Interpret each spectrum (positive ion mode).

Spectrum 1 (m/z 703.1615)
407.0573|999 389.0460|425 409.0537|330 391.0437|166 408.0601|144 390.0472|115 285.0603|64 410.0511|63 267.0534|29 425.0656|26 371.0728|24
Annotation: The ion is best explained as C28H32FN2O18+. RT 6.0 min.
Annotated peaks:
391.0437: C18H12FO9+
409.0537: C13H14FN2O12+
410.0511: C17H13FNO10+

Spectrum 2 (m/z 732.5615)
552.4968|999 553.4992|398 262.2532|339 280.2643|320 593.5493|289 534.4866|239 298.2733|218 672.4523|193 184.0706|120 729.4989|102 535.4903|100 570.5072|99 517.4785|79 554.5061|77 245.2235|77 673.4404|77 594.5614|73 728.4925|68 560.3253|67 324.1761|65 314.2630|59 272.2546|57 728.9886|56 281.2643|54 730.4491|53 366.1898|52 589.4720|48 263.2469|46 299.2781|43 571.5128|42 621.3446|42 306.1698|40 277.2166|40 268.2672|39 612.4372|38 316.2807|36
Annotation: C40H78NO10+; most likely C40H77NO10 as [M+H]+. No structure assigned. Class: Sphingolipids. RT 9.2 min.
Annotated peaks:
262.2532: C18H32N+
277.2166: C18H29O2+
280.2643: C18H34NO+
298.2733: C18H36NO2+
306.1698: C17H24NO4+
366.1898: C19H28NO6+
534.4866: C34H64NO3+ (loss of C6H14O7)
552.4968: C34H66NO4+ (loss of C6H12O6)
570.5072: C34H68NO5+ (loss of C6H10O5)
593.5493: C38H73O4+ (loss of C2H5NO6)

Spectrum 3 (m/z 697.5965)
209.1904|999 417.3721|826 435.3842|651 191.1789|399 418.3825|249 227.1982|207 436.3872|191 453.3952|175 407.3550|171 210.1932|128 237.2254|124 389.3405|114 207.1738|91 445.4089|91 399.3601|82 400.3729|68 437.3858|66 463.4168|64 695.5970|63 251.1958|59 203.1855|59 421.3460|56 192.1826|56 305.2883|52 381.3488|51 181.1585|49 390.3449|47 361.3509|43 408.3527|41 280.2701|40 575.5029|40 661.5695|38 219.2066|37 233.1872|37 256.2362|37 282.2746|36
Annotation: C42H81O7+; most likely C42H80O7 as [M+H]+. No structure assigned. RT 10.5 min.
Annotated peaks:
181.1585: C12H21O+
191.1789: C14H23+
207.1738: C14H23O+
209.1904: C14H25O+
435.3842: C28H51O3+
453.3952: C28H53O4+

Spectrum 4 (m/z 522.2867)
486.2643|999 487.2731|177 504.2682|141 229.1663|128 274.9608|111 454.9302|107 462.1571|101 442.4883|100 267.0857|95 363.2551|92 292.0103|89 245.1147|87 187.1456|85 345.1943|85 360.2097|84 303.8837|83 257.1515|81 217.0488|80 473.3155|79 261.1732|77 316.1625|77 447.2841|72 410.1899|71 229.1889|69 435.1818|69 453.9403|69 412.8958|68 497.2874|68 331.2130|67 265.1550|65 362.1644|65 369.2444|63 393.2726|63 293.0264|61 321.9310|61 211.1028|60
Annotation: The ion is C26H45NNaO6S+. Class: Steroids and steroid derivatives. RT 4.8 min.
Structure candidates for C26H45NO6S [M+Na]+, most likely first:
Taurodeoxycholic acid, CC(CCC(=O)NCCS(=O)(=O)O)C1CCC2C3CCC4CC(O)CCC4(C)C3CC(O)C12C, p=24%
something else, p=76%
Annotated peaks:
217.0488: C12H9O4+
245.1147: C13H18NaO3+
257.1515: C15H22NaO2+
267.0857: C13H15O6+
362.1644: C16H28NO6S+ (loss of C10H17Na)
363.2551: C19H39O4S+ (loss of C7H6NNaO2)
435.1818: C21H32NaO6S+ (loss of C5H13N)

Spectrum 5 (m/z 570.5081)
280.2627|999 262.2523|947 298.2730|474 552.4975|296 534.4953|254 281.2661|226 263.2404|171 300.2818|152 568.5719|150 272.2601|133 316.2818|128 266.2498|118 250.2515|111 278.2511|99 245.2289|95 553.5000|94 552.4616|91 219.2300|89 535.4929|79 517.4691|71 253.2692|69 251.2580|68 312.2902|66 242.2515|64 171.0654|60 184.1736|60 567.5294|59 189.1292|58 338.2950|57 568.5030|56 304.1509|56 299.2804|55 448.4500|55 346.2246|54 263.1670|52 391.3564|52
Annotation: The ion is C34H68NO5+. RT 9.9 min.
Annotated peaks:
171.0654: C8H11O4+
250.2515: C17H32N+
262.2523: C18H32N+
280.2627: C18H34NO+
298.2730: C18H36NO2+
300.2818: C22H36+•
312.2902: C19H38NO2+
448.4500: C30H58NO+ (loss of C4H10O4)
552.4975: C34H66NO4+ (loss of H2O)

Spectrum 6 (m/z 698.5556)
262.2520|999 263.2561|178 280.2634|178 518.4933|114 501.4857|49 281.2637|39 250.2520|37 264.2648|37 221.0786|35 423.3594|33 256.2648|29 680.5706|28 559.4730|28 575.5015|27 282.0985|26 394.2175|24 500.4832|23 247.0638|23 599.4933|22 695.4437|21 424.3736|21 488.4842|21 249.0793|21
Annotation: C40H76NO8+; most likely C40H75NO8 as [M+H]+. No structure assigned. Class: Sphingolipids. RT 9.7 min.
Annotated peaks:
262.2520: C18H32N+
280.2634: C18H34NO+
501.4857: C31H65O4+ (loss of C9H11NO4)
518.4933: C34H64NO2+ (loss of C6H12O6)

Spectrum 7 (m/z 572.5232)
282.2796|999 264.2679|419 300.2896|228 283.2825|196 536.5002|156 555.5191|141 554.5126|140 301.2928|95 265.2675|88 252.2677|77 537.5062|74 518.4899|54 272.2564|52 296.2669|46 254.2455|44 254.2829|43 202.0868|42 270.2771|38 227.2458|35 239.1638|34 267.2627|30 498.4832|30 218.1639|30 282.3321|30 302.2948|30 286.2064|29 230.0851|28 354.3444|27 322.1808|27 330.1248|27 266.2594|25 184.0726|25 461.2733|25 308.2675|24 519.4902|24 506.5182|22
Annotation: C34H70NO5+; most likely C34H69NO5 as [M+H]+. No structure assigned. RT 10.1 min.
Annotated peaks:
252.2677: C17H34N+
254.2829: C17H36N+
264.2679: C18H34N+
282.2796: C18H36NO+
300.2896: C18H38NO2+
554.5126: C34H68NO4+ (loss of H2O)

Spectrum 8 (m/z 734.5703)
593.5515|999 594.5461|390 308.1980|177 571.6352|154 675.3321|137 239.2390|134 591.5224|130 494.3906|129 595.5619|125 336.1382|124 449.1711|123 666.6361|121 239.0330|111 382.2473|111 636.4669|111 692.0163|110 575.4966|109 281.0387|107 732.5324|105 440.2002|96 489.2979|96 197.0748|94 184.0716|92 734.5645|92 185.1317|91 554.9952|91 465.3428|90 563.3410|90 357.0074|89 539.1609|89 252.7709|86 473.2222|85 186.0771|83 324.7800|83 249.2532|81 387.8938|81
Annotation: The ion is C40H81NO8P+. Class: Glycerophospholipids. RT 8.1 min.
Annotated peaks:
185.1317: C14H17+
308.1980: C14H31NO4P+
591.5224: C37H69NO4+•
593.5515: C38H73O4+ (loss of C2H8NO4P)
594.5461: C37H72NO4+ (loss of C3H9O4P)
734.5645: C40H81NO8P+ (precursor)

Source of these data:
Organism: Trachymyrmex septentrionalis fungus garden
Acquired on: maXis
Extract: dichloromethane/methanol
Method: C18 reversed phase, ESI, maXis Q-TOF
Material: fungus garden
Title: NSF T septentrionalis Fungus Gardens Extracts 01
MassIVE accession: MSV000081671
